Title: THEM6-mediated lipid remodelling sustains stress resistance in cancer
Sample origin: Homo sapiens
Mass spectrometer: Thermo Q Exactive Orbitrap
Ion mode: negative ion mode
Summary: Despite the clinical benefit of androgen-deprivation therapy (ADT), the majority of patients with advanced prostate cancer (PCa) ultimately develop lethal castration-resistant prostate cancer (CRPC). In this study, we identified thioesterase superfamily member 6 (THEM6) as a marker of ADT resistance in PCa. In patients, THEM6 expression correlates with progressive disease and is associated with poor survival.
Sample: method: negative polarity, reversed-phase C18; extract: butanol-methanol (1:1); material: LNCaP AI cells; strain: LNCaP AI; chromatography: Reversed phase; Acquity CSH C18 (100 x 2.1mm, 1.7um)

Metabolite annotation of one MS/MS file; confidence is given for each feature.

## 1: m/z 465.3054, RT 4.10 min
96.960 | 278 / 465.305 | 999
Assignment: Ion C27H45O4S-, likely [M-H]- of C27H46O4S; structure open. Likely class: Steroids and steroid derivatives.
Chance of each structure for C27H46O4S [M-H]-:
38% cholesterol sulfate, CC(C)CCCC(C)C1CCC2C3CC=C4CC(OS(=O)(=O)O)CCC4(C)C3CCC12C
10% CC(CCC(C)(C)C)C1CCC2C3CC=C4CC(OS(=O)(=O)O)CCC4(C)C3CCC12C
8% CC(C)CCCC(C)C1CC2C3CC=C4CC(OS(=O)(=O)O)CCC4(C)C3CCC2(C)C1
7% CC(C)CCCC(C)C1CCC2C3CC=C4CCCC(OS(=O)(=O)O)C4(C)C3CCC12C
4% CC(C)CCCC(C)C1CCC2C3CC=C4C(OS(=O)(=O)O)CCCC4(C)C3CCC12C
33% other
Peak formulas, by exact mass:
465.305: C27H45O4S- precursor
96.960: HO4S-

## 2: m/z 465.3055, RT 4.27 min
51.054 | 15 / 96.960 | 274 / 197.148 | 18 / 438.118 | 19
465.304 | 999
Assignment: Ion C27H45O4S-, likely [M-H]- of C27H46O4S; structure open. Likely class: Steroids and steroid derivatives.
Chance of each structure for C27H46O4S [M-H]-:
38% cholesterol sulfate, CC(C)CCCC(C)C1CCC2C3CC=C4CC(OS(=O)(=O)O)CCC4(C)C3CCC12C
9% CC(CCC(C)(C)C)C1CCC2C3CC=C4CC(OS(=O)(=O)O)CCC4(C)C3CCC12C
8% CC(C)CCCC(C)C1CC2C3CC=C4CC(OS(=O)(=O)O)CCC4(C)C3CCC2(C)C1
6% CC(C)CCCC(C)C1CCC2C3CC=C4CCCC(OS(=O)(=O)O)C4(C)C3CCC12C
4% 5a-cholest-7-en-3b-ol sulfate, CC(C)CCCC(C)C1CCC2C3=CCC4CC(OS(=O)(=O)O)CCC4(C)C3CCC21C
35% other
Peak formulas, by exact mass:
465.304: C27H45O4S- precursor
96.960: HO4S-

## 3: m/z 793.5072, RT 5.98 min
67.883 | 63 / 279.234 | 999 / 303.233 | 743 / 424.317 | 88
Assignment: Best ion formula, uncertain: C44H74O10P-.
Peak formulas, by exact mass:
303.233: C20H31O2-
279.234: C18H31O2-

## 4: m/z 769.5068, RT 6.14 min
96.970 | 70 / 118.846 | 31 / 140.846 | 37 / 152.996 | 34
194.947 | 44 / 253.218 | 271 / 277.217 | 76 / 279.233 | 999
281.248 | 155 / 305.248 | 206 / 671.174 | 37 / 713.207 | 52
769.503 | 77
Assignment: Head-group and chain ions give phosphatidylglycerol (or its isomer BMP): PG 18:2_18:2, C42H75O10P, [M-H]-.
Peak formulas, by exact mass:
769.503: C42H74O10P- precursor
305.248: C20H33O2-
281.248: C18H33O2-
279.233: C18H31O2-
277.217: C18H29O2-
253.218: C16H29O2-
96.970: H2O4P-

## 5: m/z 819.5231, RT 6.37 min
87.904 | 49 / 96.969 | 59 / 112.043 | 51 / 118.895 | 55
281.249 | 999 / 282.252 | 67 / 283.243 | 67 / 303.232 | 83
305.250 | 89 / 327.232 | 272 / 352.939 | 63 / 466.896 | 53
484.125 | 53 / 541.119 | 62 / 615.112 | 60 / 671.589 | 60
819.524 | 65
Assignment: Ion C46H76O10P-, likely [M-H]- of C46H77O10P; structure open.
Peak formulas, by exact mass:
819.524: C46H76O10P- precursor
305.250: C20H33O2-
303.232: C20H31O2-
283.243: C21H31-
281.249: C18H33O2-
96.969: H2O4P-

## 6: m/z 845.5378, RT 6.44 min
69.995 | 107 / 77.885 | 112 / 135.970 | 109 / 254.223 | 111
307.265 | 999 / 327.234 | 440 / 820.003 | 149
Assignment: Best ion formula, uncertain: C48H78O10P-.
Peak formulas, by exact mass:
327.234: C22H31O2-
307.265: C20H35O2-

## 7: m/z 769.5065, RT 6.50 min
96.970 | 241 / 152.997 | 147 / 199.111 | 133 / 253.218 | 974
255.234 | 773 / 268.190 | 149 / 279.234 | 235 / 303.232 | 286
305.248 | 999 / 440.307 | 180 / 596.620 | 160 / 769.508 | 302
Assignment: Level 3: PG 16:1_20:3 | C42H75O10P | [M-H]-.
Peak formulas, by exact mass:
769.508: C42H74O10P- precursor
440.307: C25H45O4P-•
305.248: C20H33O2-
303.232: C20H31O2-
279.234: C18H31O2-
255.234: C16H31O2-
253.218: C16H29O2-
199.111: C7H20O4P-
152.997: C3H6O5P-
96.970: H2O4P-

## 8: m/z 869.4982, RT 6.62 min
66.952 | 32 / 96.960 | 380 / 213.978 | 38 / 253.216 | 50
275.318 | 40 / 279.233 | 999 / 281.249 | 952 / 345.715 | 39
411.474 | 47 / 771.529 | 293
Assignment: Composition C43H79ClO13P-; not identified further. Likely class: Glycerophospholipids. This ion alone may not settle the call.
Peak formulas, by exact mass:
281.249: C18H33O2-
279.233: C18H31O2-
253.216: C16H29O2-

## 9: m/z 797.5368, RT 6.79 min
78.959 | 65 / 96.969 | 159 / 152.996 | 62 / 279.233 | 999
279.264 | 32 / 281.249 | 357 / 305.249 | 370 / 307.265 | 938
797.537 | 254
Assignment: Fragments are those of a phosphatidylglycerol (or its isomer BMP). Mass fits PG 38:4, C44H79O10P, as [M-H]-.
Peak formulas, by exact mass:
797.537: C44H78O10P- precursor
307.265: C20H35O2-
305.249: C20H33O2-
281.249: C18H33O2-
279.233: C18H31O2-
152.996: C3H6O5P-
96.969: H2O4P-
78.959: O3P-

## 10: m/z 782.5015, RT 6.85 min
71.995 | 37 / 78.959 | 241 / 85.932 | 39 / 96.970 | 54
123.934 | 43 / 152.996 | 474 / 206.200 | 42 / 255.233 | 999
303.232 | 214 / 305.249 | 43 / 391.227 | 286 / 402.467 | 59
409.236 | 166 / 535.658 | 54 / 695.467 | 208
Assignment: Fragments are those of a phosphatidylserine. Mass fits PS 16:0_20:4, C42H74NO10P, as [M-H]-.
Peak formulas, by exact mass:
695.467: C39H68O8P- loss of C3H5NO2
409.236: C19H38O7P-
305.249: C20H33O2-
303.232: C20H31O2-
255.233: C16H31O2-
152.996: C3H6O5P-
96.970: H2O4P-
78.959: O3P-

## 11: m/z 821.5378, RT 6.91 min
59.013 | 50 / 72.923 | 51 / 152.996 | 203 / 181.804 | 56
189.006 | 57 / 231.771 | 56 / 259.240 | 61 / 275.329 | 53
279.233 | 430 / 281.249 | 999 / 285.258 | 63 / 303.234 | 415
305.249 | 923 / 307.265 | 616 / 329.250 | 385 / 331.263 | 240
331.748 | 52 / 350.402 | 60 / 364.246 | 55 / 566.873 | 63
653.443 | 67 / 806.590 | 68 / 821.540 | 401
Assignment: phosphatidylglycerol (or its isomer BMP); PG 40:6; C46H79O10P; [M-H]-.
Peak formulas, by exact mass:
821.540: C46H78O10P- precursor
331.263: C22H35O2-
329.250: C22H33O2-
307.265: C20H35O2-
305.249: C20H33O2-
303.234: C20H31O2-
285.258: C21H33-
281.249: C18H33O2-
279.233: C18H31O2-
152.996: C3H6O5P-
59.013: C2H3O2-

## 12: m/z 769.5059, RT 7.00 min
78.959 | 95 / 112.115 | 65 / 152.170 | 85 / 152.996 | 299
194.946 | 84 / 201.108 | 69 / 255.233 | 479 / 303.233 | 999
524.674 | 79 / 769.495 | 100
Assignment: Head-group and chain ions give phosphatidylglycerol (or its isomer BMP): PG 16:0_20:4, C42H75O10P, [M-H]-.
Peak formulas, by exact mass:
769.495: C42H74O10P- precursor
303.233: C20H31O2-
255.233: C16H31O2-
152.996: C3H6O5P-
78.959: O3P-

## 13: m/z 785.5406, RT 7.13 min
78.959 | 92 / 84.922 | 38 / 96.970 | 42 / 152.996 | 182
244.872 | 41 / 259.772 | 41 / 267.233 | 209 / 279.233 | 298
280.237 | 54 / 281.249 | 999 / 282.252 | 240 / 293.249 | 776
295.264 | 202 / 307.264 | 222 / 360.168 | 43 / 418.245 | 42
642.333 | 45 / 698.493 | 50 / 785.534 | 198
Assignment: phosphatidylglycerol (or its isomer BMP); PG 18:1_19:2; C43H79O10P; [M-H]-.
Peak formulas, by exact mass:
785.534: C43H78O10P- precursor
307.264: C20H35O2-
295.264: C19H35O2-
293.249: C19H33O2-
281.249: C18H33O2-
279.233: C18H31O2-
267.233: C17H31O2-
152.996: C3H6O5P-
96.970: H2O4P-
78.959: O3P-

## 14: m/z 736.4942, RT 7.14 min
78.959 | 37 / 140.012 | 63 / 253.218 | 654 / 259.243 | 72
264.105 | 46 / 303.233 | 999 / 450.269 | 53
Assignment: [M-H]- of PE 16:1_20:4, C41H72NO8P (rule-based lipid annotation).
Peak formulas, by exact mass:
303.233: C20H31O2-
259.243: C19H31-
253.218: C16H29O2-
140.012: C2H7NO4P-

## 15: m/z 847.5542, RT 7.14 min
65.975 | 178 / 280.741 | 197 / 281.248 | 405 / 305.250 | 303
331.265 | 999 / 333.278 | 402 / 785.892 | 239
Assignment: Best ion formula, uncertain: C48H80O10P-.
Peak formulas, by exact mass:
331.265: C22H35O2-
281.248: C18H33O2-

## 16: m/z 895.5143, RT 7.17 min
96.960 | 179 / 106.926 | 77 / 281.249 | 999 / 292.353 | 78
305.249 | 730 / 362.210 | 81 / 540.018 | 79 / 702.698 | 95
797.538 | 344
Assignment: Lipid PI 36:3 (C45H81O13P, [M+Cl]-); chains and positions are not fixed. This ion alone may not settle the call.
Peak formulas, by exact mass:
797.538: C45H78ClO9- loss of H3PO4
305.249: C20H33O2-
281.249: C18H33O2-

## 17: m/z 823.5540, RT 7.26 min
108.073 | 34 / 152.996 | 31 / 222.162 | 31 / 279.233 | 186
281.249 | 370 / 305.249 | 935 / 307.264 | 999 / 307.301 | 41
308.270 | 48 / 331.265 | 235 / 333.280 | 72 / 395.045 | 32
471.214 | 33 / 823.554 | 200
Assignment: PG 20:2_20:3, C46H81O10P, [M-H]-; phosphatidylglycerol (or its isomer BMP) by its class-specific fragments.
Peak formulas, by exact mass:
823.554: C46H80O10P- precursor
333.280: C22H37O2-
331.265: C22H35O2-
307.301: C21H39O-
307.264: C20H35O2-
305.249: C20H33O2-
281.249: C18H33O2-
279.233: C18H31O2-

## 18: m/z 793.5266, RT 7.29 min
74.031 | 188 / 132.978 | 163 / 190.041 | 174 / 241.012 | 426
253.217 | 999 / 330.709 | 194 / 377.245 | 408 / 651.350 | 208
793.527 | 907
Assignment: Ion C41H78O12P-, likely [M-H]- of C41H79O12P; structure open. Likely class: Glycerophospholipids.
Peak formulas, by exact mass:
793.527: C41H78O12P- precursor
651.350: C31H56O12P-
377.245: C19H38O5P-
253.217: C16H29O2-
241.012: C6H10O8P-
132.978: C3HO6-
